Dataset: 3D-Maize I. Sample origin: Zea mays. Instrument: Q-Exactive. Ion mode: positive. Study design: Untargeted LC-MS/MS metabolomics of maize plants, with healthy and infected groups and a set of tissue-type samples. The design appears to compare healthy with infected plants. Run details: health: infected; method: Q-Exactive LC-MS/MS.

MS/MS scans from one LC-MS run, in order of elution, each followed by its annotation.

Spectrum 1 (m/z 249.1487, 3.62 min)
# Dominant [over 70%]
249.148 [C15H21O3+ (precursor)]
# Major [30 to 70%]
109.101 [C8H13+], 231.138 [C15H19O2+]
# Minor [10 to 30%]
119.086 [C9H11+], 127.039 [C6H7O3+], 159.117 [C12H15+], 161.132 [C12H17+], 185.132 [C14H17+], 203.143 [C14H19O+], 213.128 [C15H17O+]
Interpretation: C15H21O3+; most likely C15H20O3 as [M+H]+. No structure assigned.

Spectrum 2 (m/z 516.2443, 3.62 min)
# Dominant [over 70%]
233.154 [C15H21O2+]
# Major [30 to 70%]
85.029 [C4H5O2+], 105.019 [C3H5O4+], 127.039 [C6H7O3+], 187.148 [C14H19+]
# Minor [10 to 30%]
97.029 [C5H5O2+], 109.029 [C6H5O2+], 145.050 [C6H9O4+], 215.143 [C15H19O+], 234.157
Interpretation: C24H38NO11+; most likely C24H34O11 as [M+NH4]+. No structure assigned.

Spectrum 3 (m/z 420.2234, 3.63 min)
# Dominant [over 70%]
81.071 [C6H9+]
# Major [30 to 70%]
137.133 [C10H17+]
# Minor [10 to 30%]
95.086 [C7H11+], 105.019 [C3H5O4+], 127.041
# Trace [up to 10%]
79.055 [C6H7+], 82.074, 85.029 [C4H5O2+], 97.029 [C5H5O2+], 145.051
Interpretation: C19H34NO9+; most likely C19H30O9 as [M+NH4]+. No structure assigned.
Possible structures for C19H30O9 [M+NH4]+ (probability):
C=CC(C)(CCC=C(C)C)OC1OC(COC(=O)CC(=O)O)C(O)C(O)C1O, p=44%
CC(C)=CCCC(C)=CCOC1OC(COC(=O)CC(=O)O)C(O)C(O)C1O, p=33%
something else, p=23%

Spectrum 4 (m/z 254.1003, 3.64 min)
# Dominant [over 70%]
172.097 [C8H14NO3+]
# Major [30 to 70%]
87.045 [C4H7O2+]
# Minor [10 to 30%]
173.100, 186.113 [C9H16NO3+], 254.100 [C10H17NNaO5+ (precursor)]
# Trace [up to 10%]
101.061, 194.082 [C10H12NO3+], 232.932, 250.941
Interpretation: C10H17NNaO5+; most likely C10H17NO5 as [M+Na]+. No structure assigned. Class: Carboxylic acids and derivatives. This ion alone may not settle the call.

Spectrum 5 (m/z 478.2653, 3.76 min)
# Dominant [over 70%]
133.065 [C9H9O+]
# Major [30 to 70%]
85.029 [C4H5O2+], 127.039 [C6H7O3+]
# Minor [10 to 30%]
81.035, 81.071, 109.030, 147.046, 165.093
# Trace [up to 10%]
145.051, 317.068
Interpretation: The ion is C22H40NO10+.

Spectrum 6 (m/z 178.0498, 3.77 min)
# Dominant [over 70%]
150.055 [C8H8NO2+]
# Major [30 to 70%]
178.050 [C9H8NO3+ (precursor)]
# Minor [10 to 30%]
151.058
# Trace [up to 10%]
95.050 [C6H7O+], 119.050 [C8H7O+], 122.060 [C7H8NO+], 135.032
Interpretation: The ion is C9H8NO3+.

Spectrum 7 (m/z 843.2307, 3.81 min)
# Dominant [over 70%]
843.231 [C38H44NaO20+ (precursor)]
# Major [30 to 70%]
343.079 [C16H16NaO7+]
# Minor [10 to 30%]
177.057, 537.136 [C26H26NaO11+]
# Trace [up to 10%]
109.030 [C6H5O2+], 177.043, 329.090, 344.090 [C18H16O7+•], 538.148, 555.157 [C21H31O17+]
Interpretation: Smiglaside C (Not validated), COc1cc(C=CC(=O)OCC2OC(CO)(OC3OC(COC(C)=O)C(OC(C)=O)C(O)C3OC(C)=O)C(OC(=O)C=Cc3ccc(O)c(OC)c3)C2O)ccc1O or a close isomer (C38H44O20, [M+Na]+).
Possible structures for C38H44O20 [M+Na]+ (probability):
Smiglaside C (Not validated), COc1cc(C=CC(=O)OCC2OC(CO)(OC3OC(COC(C)=O)C(OC(C)=O)C(O)C3OC(C)=O)C(OC(=O)C=Cc3ccc(O)c(OC)c3)C2O)ccc1O, p=42%
COc1cc(C=CC(=O)OCC2OC(COC(C)=O)(OC3OC(COC(C)=O)C(O)C(O)C3OC(C)=O)C(OC(=O)C=Cc3ccc(O)c(OC)c3)C2O)ccc1O, p=4%
something else, p=54%

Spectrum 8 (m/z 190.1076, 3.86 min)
# Dominant [over 70%]
87.045 [C4H7O2+]
# Major [30 to 70%]
130.086 [C6H12NO2+]
# Minor [10 to 30%]
119.049 [C8H7O+]
# Trace [up to 10%]
88.048, 88.076 [C4H10NO+], 105.963, 131.090, 167.977, 190.107 [C8H16NO4+ (precursor)]
Interpretation: The ion is C8H16NO4+. Class: Carboxylic acids and derivatives.

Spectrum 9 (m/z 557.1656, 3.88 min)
# Dominant [over 70%]
177.055 [C10H9O3+]
# Minor [10 to 30%]
145.028 [C9H5O2+], 169.050 [C8H9O4+], 178.058
Interpretation: The ion is C28H29O12+. Class: Cinnamic acids and derivatives.

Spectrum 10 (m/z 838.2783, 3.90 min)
# Dominant [over 70%]
177.055 [C10H9O3+]
# Minor [10 to 30%]
145.028 [C9H5O2+], 169.049 [C8H9O4+]
# Trace [up to 10%]
109.029 [C6H5O2+], 127.039 [C6H7O3+], 178.058, 303.085, 345.097 [C18H17O7+]
Interpretation: Smiglaside C (Not validated), COc1cc(C=CC(=O)OCC2OC(CO)(OC3OC(COC(C)=O)C(OC(C)=O)C(O)C3OC(C)=O)C(OC(=O)C=Cc3ccc(O)c(OC)c3)C2O)ccc1O or a close isomer (C38H44O20, [M+NH4]+). Class: Carboxylic acids and derivatives.
Possible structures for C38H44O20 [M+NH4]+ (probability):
Smiglaside C (Not validated), COc1cc(C=CC(=O)OCC2OC(CO)(OC3OC(COC(C)=O)C(OC(C)=O)C(O)C3OC(C)=O)C(OC(=O)C=Cc3ccc(O)c(OC)c3)C2O)ccc1O, p=34%
COc1cc(C=CC(=O)OCC2OC(COC(C)=O)(OC3OC(COC(C)=O)C(O)C(O)C3O)C(OC(=O)C=Cc3ccc(O)c(OC)c3)C2OC(C)=O)ccc1O, p=3%
something else, p=63%

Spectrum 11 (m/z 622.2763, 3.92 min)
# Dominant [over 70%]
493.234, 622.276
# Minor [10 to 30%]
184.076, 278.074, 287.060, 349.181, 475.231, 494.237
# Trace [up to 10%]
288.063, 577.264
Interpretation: No annotation.

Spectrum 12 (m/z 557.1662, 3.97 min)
# Dominant [over 70%]
177.055 [C10H9O3+]
# Minor [10 to 30%]
145.028 [C9H5O2+], 169.050 [C8H9O4+], 178.058
Interpretation: The ion is C28H29O12+. Class: Cinnamic acids and derivatives.

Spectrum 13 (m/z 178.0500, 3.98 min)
# Dominant [over 70%]
150.055 [C8H8NO2+]
# Minor [10 to 30%]
122.060 [C7H8NO+], 151.059, 178.050 [C9H8NO3+ (precursor)]
# Trace [up to 10%]
95.050 [C6H7O+], 119.049 [C8H7O+], 135.032
Interpretation: The ion is C9H8NO3+.

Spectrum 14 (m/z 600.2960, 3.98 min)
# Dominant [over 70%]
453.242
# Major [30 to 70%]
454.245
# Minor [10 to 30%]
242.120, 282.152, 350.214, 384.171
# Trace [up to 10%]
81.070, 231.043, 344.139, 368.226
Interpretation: Unknown.

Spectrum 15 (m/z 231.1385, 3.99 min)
# Dominant [over 70%]
87.045 [C4H7O2+]
# Major [30 to 70%]
172.097, 231.138 [C15H19O2+ (precursor)]
# Minor [10 to 30%]
91.055 [C7H7+], 105.070 [C8H9+], 131.086 [C10H11+], 143.086 [C11H11+], 159.117 [C12H15+], 185.132 [C14H17+], 213.127 [C15H17O+]
Interpretation: The ion is C15H19O2+.
Possible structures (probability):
Dehydrocostus lactone, C=C1C(=O)OC2C1CCC(=C)C1CCC(=C)C12 as [M+H]+, p=8%
Atractylenolide III, C=C1CCCC2(C)CC3(O)OC(=O)C(C)=C3CC12 as [M+H-H2O]+, p=4%
C=C1C(=O)OC2C1CCC1(C)C3CC3C(=C)C21 as [M+H]+, p=3%
something else, p=85%

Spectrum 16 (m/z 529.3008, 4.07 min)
# Dominant [over 70%]
275.200 [C18H27O2+], 349.237 [C21H33O4+]
# Minor [10 to 30%]
133.101 [C10H13+], 257.190 [C18H25O+], 276.204, 293.211 [C18H29O3+], 350.241, 487.230
# Trace [up to 10%]
105.071, 147.117 [C11H15+]
Interpretation: C27H45O10+; most likely C27H44O10 as [M+H]+. No structure assigned.
Possible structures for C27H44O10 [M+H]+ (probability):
CCC=CCC1C(=O)C=CC1CCCCCCCC(=O)OCC(O)COC1OC(CO)C(O)C(O)C1O, p=13%
something else, p=87%

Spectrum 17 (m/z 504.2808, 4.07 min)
# Dominant [over 70%]
105.019 [C3H5O4+]
# Major [30 to 70%]
85.029 [C4H5O2+], 127.039 [C6H7O3+]
# Minor [10 to 30%]
81.071 [C6H9+], 87.008 [C3H3O3+], 97.030, 109.030, 145.050 [C6H9O4+], 203.179 [C15H23+], 231.054 [C12H9NO4+•]
Interpretation: The ion is C24H42NO10+.

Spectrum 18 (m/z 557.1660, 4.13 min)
# Dominant [over 70%]
177.055 [C10H9O3+]
# Minor [10 to 30%]
145.028 [C9H5O2+], 169.050 [C8H9O4+], 178.058
Interpretation: The ion is C28H29O12+. Class: Cinnamic acids and derivatives.

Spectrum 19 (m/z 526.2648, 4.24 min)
# Dominant [over 70%]
85.029 [C4H5O2+], 119.049 [C8H7O+]
# Major [30 to 70%]
91.018, 91.055 [C7H7+], 95.086 [C7H11+], 105.070 [C8H9+], 127.039 [C6H7O3+], 131.086 [C10H11+], 145.101 [C11H13+], 331.081
Interpretation: C26H40NO10+; most likely C26H36O10 as [M+NH4]+. No structure assigned.

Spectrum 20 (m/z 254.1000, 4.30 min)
# Dominant [over 70%]
172.097 [C8H14NO3+]
# Major [30 to 70%]
87.045 [C4H7O2+]
# Minor [10 to 30%]
173.100, 195.138, 254.104
# Trace [up to 10%]
95.087, 101.061, 109.102 [C8H13+], 186.113 [C9H16NO3+], 194.079 [C8H13NNaO3+]
Interpretation: C10H17NNaO5+; most likely C10H17NO5 as [M+Na]+. No structure assigned. This ion alone may not settle the call.

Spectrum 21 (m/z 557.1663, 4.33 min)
# Dominant [over 70%]
177.055 [C10H9O3+]
# Minor [10 to 30%]
145.028 [C9H5O2+], 169.050 [C8H9O4+], 178.058
# Trace [up to 10%]
104.107, 109.030, 499.250
Interpretation: The ion is C28H29O12+.

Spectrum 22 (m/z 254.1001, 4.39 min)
# Dominant [over 70%]
172.097 [C8H14NO3+]
# Major [30 to 70%]
87.045 [C4H7O2+]
# Minor [10 to 30%]
173.101, 186.113 [C9H16NO3+], 254.100 [C10H17NNaO5+ (precursor)]
# Trace [up to 10%]
101.060 [C5H9O2+], 107.087, 194.082 [C10H12NO3+], 195.141, 232.932
Interpretation: C10H17NNaO5+; most likely C10H17NO5 as [M+Na]+. No structure assigned. This ion alone may not settle the call.

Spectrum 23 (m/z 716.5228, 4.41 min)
# Dominant [over 70%]
575.503 [C37H67O4+]
# Major [30 to 70%]
95.086 [C7H11+], 576.507
# Minor [10 to 30%]
81.071, 109.103, 123.119
# Trace [up to 10%]
83.087, 577.522 [C37H69O4+]
Interpretation: Fragments are those of a phosphatidylethanolamine. Mass fits PE 34:2, C39H74NO8P, as [M+H]+. Only the total of carbons and double bonds is known.

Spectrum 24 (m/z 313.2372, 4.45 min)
# Dominant [over 70%]
277.216 [C18H29O2+], 295.226 [C18H31O3+]
# Major [30 to 70%]
81.070 [C6H9+], 93.070 [C7H9+], 95.087, 109.101 [C8H13+], 121.101 [C9H13+], 137.096 [C9H13O+]
# Minor [10 to 30%]
107.086 [C8H11+], 249.226
Interpretation: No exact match. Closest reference: FA 18:2;O3 ([M+H-H2O]+ 311.2217), shifted by +2.0157 (+H2). Ion formula C18H33O4+. Treat the relationship as a lead only.

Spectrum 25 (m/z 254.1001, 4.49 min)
# Dominant [over 70%]
172.097 [C8H14NO3+]
# Major [30 to 70%]
87.045 [C4H7O2+]
# Minor [10 to 30%]
173.101, 254.100 [C10H17NNaO5+ (precursor)]
# Trace [up to 10%]
95.087, 101.060 [C5H9O2+], 186.113 [C9H16NO3+], 194.079 [C8H13NNaO3+], 195.138, 232.928
Interpretation: C10H17NNaO5+; most likely C10H17NO5 as [M+Na]+. No structure assigned. This ion alone may not settle the call.

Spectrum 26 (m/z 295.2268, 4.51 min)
# Dominant [over 70%]
277.216 [C18H29O2+]
# Major [30 to 70%]
81.070 [C6H9+], 93.070 [C7H9+], 95.086 [C7H11+], 109.102 [C8H13+], 121.102 [C9H13+], 133.065, 137.096 [C9H13O+], 139.112, 249.222 [C17H29O+]
Interpretation: Level 3: C18H30O3 | [M+H]+ | FA 18:3;O or isomer. The places of the oxygens and of any double bond are not determined. May be an in-source fragment of 24.

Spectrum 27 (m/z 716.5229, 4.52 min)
# Dominant [over 70%]
575.503 [C37H67O4+]
# Major [30 to 70%]
576.505
# Minor [10 to 30%]
81.070 [C6H9+], 83.087, 85.103, 95.086 [C7H11+], 109.103, 577.526
# Trace [up to 10%]
97.102, 123.118
Interpretation: Lipid: PE 34:2 (C39H74NO8P, [M+H]+).

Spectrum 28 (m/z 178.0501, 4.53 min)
# Dominant [over 70%]
150.055 [C8H8NO2+]
# Minor [10 to 30%]
151.059, 178.050 [C9H8NO3+ (precursor)]
# Trace [up to 10%]
95.050 [C6H7O+], 119.049 [C8H7O+], 122.060 [C7H8NO+], 135.031
Interpretation: The ion is C9H8NO3+.

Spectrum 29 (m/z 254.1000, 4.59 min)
# Dominant [over 70%]
172.097 [C8H14NO3+]
# Major [30 to 70%]
87.045 [C4H7O2+]
# Minor [10 to 30%]
186.113 [C9H16NO3+], 254.100 [C10H17NNaO5+ (precursor)]
# Trace [up to 10%]
95.087, 101.060 [C5H9O2+], 109.103, 133.065 [C9H9O+], 173.100, 194.081 [C10H12NO3+]
Interpretation: C10H17NNaO5+; most likely C10H17NO5 as [M+Na]+. No structure assigned. This ion alone may not settle the call.

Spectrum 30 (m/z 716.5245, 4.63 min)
# Dominant [over 70%]
575.503 [C37H67O4+]
# Major [30 to 70%]
576.508
# Minor [10 to 30%]
81.070 [C6H9+], 83.087, 95.087, 109.102 [C8H13+], 577.525
# Trace [up to 10%]
85.103, 93.071 [C7H9+], 123.119
Interpretation: [M+H]+ of PE 34:2, C39H74NO8P (rule-based lipid annotation). Sum composition; the individual chains are not resolved.

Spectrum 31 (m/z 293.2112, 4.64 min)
# Dominant [over 70%]
95.050 [C6H7O+], 275.200 [C18H27O2+]
# Major [30 to 70%]
81.070 [C6H9+], 93.070 [C7H9+], 107.087, 151.114, 237.148
# Minor [10 to 30%]
95.087, 121.101 [C9H13+], 133.103
Interpretation: Formula C18H28O3, ion [M+H]+. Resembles 8-[3-oxo-2-[(E)-pent-2-enyl]cyclopenten-1-yl]octanoic acid (CCC=CCC1=C(CCCCCCCC(=O)O)CCC1=O) but not peak for peak; possibly an isomer.

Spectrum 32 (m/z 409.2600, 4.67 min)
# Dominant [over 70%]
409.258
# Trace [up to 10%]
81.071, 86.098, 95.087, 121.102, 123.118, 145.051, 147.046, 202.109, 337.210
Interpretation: Unknown.

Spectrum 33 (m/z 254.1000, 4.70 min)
# Dominant [over 70%]
172.097 [C8H14NO3+]
# Major [30 to 70%]
87.045 [C4H7O2+]
# Minor [10 to 30%]
173.103, 186.113 [C9H16NO3+], 254.104
# Trace [up to 10%]
81.071, 95.086 [C7H11+], 101.060 [C5H9O2+], 133.067, 194.079 [C8H13NNaO3+]
Interpretation: C10H17NNaO5+; most likely C10H17NO5 as [M+Na]+. No structure assigned. This ion alone may not settle the call.

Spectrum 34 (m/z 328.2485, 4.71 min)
# Dominant [over 70%]
79.055 [C6H7+], 81.071 [C6H9+], 93.070 [C7H9+], 95.086 [C7H11+], 98.985, 107.086 [C8H11+], 109.102 [C8H13+], 189.112 [C9H17O4+], 277.216
# Major [30 to 70%]
121.102 [C9H13+]
Interpretation: C18H34NO4+; most likely C18H30O4 as [M+NH4]+. No structure assigned.

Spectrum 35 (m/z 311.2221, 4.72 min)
# Dominant [over 70%]
95.086 [C7H11+], 293.211 [C18H29O3+]
# Major [30 to 70%]
99.081 [C6H11O+], 109.102 [C8H13+], 151.114, 155.107 [C9H15O2+], 275.200
# Minor [10 to 30%]
81.071 [C6H9+], 119.086 [C9H11+], 294.215
Interpretation: The ion is C18H31O4+.

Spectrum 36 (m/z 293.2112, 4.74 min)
# Dominant [over 70%]
151.112 [C10H15O+]
# Major [30 to 70%]
293.211 [C18H29O3+ (precursor)]
# Minor [10 to 30%]
93.070 [C7H9+], 95.050 [C6H7O+], 95.086 [C7H11+], 99.081 [C6H11O+], 152.115, 177.127 [C12H17O+], 275.201 [C18H27O2+], 277.216
Interpretation: The ion is C18H29O3+. Co-elutes with 35, which gives this ion as a fragment: possibly formed in the source.

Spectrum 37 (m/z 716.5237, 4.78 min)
# Dominant [over 70%]
575.503 [C37H67O4+]
# Major [30 to 70%]
576.507
# Minor [10 to 30%]
81.070 [C6H9+], 95.086 [C7H11+], 109.101 [C8H13+]
# Trace [up to 10%]
83.087, 85.103, 97.102 [C7H13+], 123.119, 577.528
Interpretation: PE 34:2, C39H74NO8P, [M+H]+; phosphatidylethanolamine by its class-specific fragments.

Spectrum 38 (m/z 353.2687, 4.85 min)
# Dominant [over 70%]
261.221 [C18H29O+]
# Major [30 to 70%]
81.070 [C6H9+], 93.070 [C7H9+], 95.086 [C7H11+], 107.086 [C8H11+], 109.101 [C8H13+], 121.101 [C9H13+], 135.117 [C10H15+], 243.211 [C18H27+]
# Minor [10 to 30%]
149.132 [C11H17+]
Interpretation: The ion is C21H37O4+. Class: Fatty Acyls.
